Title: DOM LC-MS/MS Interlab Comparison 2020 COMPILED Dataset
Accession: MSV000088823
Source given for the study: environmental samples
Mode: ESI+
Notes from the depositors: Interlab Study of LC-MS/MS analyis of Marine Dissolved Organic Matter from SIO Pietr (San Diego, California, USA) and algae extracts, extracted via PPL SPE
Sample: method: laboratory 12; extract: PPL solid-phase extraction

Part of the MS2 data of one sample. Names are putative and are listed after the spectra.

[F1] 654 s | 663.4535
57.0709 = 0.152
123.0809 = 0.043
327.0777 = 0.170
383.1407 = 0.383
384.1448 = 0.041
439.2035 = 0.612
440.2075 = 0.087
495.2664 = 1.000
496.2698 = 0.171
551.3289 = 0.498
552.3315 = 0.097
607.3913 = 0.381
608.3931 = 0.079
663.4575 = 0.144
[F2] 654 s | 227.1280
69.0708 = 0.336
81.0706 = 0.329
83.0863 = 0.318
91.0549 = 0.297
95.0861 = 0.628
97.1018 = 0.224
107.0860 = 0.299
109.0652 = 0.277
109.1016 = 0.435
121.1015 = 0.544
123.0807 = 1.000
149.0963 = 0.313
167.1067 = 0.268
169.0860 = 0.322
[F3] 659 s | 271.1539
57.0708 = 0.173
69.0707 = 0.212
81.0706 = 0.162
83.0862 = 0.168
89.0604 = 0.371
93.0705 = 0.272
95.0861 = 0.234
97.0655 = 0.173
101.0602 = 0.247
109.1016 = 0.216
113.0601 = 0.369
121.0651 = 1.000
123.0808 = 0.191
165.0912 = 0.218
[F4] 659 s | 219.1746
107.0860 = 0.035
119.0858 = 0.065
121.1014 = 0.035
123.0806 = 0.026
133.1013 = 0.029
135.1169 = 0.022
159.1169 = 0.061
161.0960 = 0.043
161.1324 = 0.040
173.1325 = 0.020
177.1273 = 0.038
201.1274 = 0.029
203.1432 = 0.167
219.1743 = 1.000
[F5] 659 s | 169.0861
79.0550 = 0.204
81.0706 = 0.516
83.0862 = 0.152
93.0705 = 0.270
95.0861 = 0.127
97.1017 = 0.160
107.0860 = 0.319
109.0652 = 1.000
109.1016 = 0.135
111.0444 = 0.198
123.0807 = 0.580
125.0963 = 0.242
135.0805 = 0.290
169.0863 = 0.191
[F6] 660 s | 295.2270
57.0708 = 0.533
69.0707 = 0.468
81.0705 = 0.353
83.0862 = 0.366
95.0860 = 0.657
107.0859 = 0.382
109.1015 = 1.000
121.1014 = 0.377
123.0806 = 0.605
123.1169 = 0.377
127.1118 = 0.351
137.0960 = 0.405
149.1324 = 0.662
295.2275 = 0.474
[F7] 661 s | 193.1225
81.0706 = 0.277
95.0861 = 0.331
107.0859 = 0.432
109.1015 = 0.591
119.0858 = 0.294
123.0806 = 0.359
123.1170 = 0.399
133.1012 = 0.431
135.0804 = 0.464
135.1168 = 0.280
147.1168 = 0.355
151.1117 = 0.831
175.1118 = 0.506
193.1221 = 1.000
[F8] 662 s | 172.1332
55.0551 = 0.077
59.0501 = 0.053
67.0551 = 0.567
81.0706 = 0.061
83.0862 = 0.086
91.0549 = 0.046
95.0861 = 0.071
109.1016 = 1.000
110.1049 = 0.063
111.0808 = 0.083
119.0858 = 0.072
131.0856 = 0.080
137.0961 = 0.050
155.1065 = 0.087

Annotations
F1 (663.4535): Tris(2,4-di-tert-butylphenyl)phosphate, C42H63O4P, [M+H]+, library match (level 2). SMILES O(c1ccc(C(C)(C)C)cc1C(C)(C)C)P(=O)(Oc1ccc(C(C)(C)C)cc1C(C)(C)C)Oc1ccc(C(C)(C)C)cc1C(C)(C)C.
Peak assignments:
  327.0777: C18H16O4P+
  383.1407: C22H24O4P+
  439.2035: C26H32O4P+
  495.2664: C30H40O4P+
  551.3289: C34H48O4P+
  607.3913: C38H56O4P+
  663.4575: precursor
F2 (227.1280): The ion is C12H19O4+. (p = 1.00).
Peak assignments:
  69.0708: C5H9+
  81.0706: C6H9+
  83.0863: C6H11+
  91.0549: C7H7+
  95.0861: C7H11+
  97.1018: C7H13+
  107.0860: C8H11+
  109.0652: C7H9O+
  109.1016: C8H13+
  149.0963: C10H13O+
  167.1067: C10H15O2+
  169.0860: C9H13O3+
F3 (271.1539): The ion is C14H23O5+. May be an in-source fragment.
Peak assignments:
  57.0708: C4H9+
  69.0707: C5H9+
  81.0706: C6H9+
  83.0862: C6H11+
  89.0604: C4H9O2+
  93.0705: C7H9+
  95.0861: C7H11+
  97.0655: C6H9O+
  101.0602: C5H9O2+
  109.1016: C8H13+
  113.0601: C6H9O2+
  121.0651: C8H9O+
  165.0912: C10H13O2+
F4 (219.1746): The ion is C15H23O+.
Peak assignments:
  107.0860: C8H11+
  119.0858: C9H11+
  133.1013: C10H13+
  159.1169: C12H15+
  161.0960: C11H13O+
  161.1324: C12H17+
  173.1325: C13H17+
  177.1273: C12H17O+
  203.1432: C14H19O+
  219.1743: precursor
F5 (169.0861): The ion is C9H13O3+. (p = 0.99).
Peak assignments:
  79.0550: C6H7+
  81.0706: C6H9+
  83.0862: C6H11+
  93.0705: C7H9+
  95.0861: C7H11+
  97.1017: C7H13+
  107.0860: C8H11+
  109.0652: C7H9O+
  111.0444: C6H7O2+
  169.0863: precursor
F6 (295.2270): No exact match. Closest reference: FA 18:4;O ([M+H]+ 293.2111), shifted by +2.0157 (+H2). Likely C18H30O3, observed as [M+H]+. The scaffold is a hypothesis.
Peak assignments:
  57.0708: C4H9+
  69.0707: C5H9+
  81.0705: C6H9+
  83.0862: C6H11+
  95.0860: C7H11+
  107.0859: C8H11+
  109.1015: C8H13+
  127.1118: C8H15O+
  149.1324: C11H17+
  295.2275: precursor
F7 (193.1225): The ion is C12H17O2+.
Peak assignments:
  81.0706: C6H9+
  95.0861: C7H11+
  107.0859: C8H11+
  109.1015: C8H13+
  119.0858: C9H11+
  133.1012: C10H13+
  135.0804: C9H11O+
  147.1168: C11H15+
  151.1117: C10H15O+
  175.1118: C12H15O+
  193.1221: precursor
F8 (172.1332): The ion is C9H18NO2+.
Peak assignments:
  55.0551: C4H7+
  59.0501: C3H7O+
  67.0551: C5H7+
  81.0706: C6H9+
  83.0862: C6H11+
  91.0549: C7H7+
  95.0861: C7H11+
  109.1016: C8H13+
  111.0808: C7H11O+
  119.0858: C9H11+
  155.1065: C9H15O2+
